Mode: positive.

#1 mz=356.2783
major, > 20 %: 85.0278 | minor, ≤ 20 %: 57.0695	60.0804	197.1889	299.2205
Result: The ion is C20H38NO4+. Likely class: Fatty Acyls. RT 12.4 min.
Peaks: 57.0695 C4H9+ | 60.0804 C3H10N+ | 85.0278 C4H5O2+ | 299.2205 C17H31O4+ (loss of C3H7N)

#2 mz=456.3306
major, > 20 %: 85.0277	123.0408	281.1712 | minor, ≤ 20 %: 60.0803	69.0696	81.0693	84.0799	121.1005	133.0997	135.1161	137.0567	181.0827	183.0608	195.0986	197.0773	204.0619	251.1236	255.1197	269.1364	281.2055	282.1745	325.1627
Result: Lipid: CAR 18:2;O2 (C25H45NO6, [M+H]+). RT 12.4 min.
Peaks: 60.0803 C3H10N+ | 69.0696 C5H9+ | 81.0693 C6H9+ | 84.0799 C5H10N+ | 85.0277 C4H5O2+ | 121.1005 C9H13+ | 133.0997 C10H13+ | 135.1161 C10H15+ | 269.1364 C14H21O5+

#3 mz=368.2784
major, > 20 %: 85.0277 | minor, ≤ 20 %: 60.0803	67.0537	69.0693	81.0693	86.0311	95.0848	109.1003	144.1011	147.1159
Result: The ion is C21H38NO4+. Likely class: Fatty Acyls. RT 12.4 min.
Peaks: 60.0803 C3H10N+ | 69.0693 C5H9+ | 81.0693 C6H9+ | 85.0277 C4H5O2+ | 95.0848 C7H11+ | 109.1003 C8H13+

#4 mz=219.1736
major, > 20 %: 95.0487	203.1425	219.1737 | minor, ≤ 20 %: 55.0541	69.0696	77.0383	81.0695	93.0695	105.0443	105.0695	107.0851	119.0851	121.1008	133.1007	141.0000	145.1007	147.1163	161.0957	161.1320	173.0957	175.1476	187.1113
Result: The ion is C15H23O+. RT 12.4 min.
Peaks: 55.0541 C4H7+ | 69.0696 C5H9+ | 77.0383 C6H5+ | 81.0695 C6H9+ | 93.0695 C7H9+ | 95.0487 C6H7O+ | 105.0695 C8H9+ | 107.0851 C8H11+ | 119.0851 C9H11+ | 121.1008 C9H13+ (loss of C6H10O) | 133.1007 C10H13+ (loss of C5H10O) | 145.1007 C11H13+ (loss of C4H10O) | 147.1163 C11H15+ (loss of C4H8O) | 161.0957 C11H13O+ (loss of C4H10) | 161.1320 C12H17+ (loss of C3H6O) | 175.1476 C13H19+ (loss of C2H4O) | 203.1425 C14H19O+ (loss of CH4) | 219.1737 precursor
Structure candidates, most likely first: 19% 3,5-Di-tert-butyl-4-hydroxybenzyl alcohol, CC(C)(C)c1cc(CO)cc(C(C)(C)C)c1O as [M+H-H2O]+ | 4% Muurolladie-3-One, CC1=CC2C(CC1=O)C(C)=CCC2C(C)C as [M+H]+ | 77% not listed

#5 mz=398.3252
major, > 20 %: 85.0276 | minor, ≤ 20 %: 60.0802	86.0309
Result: The ion is C23H44NO4+. Likely class: Fatty Acyls. RT 12.4 min.
Peaks: 60.0802 C3H10N+ | 85.0276 C4H5O2+

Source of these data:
Organism or sample type: Homo sapiens
Instrument: Orbitrap Fusion Lumos
Material: plasma (NIST RM 8231 suite)
Group: suite 1 material C
Method: C18 HSS T3, positive mode
Extract: cold ethanol protein precipitation
Dataset: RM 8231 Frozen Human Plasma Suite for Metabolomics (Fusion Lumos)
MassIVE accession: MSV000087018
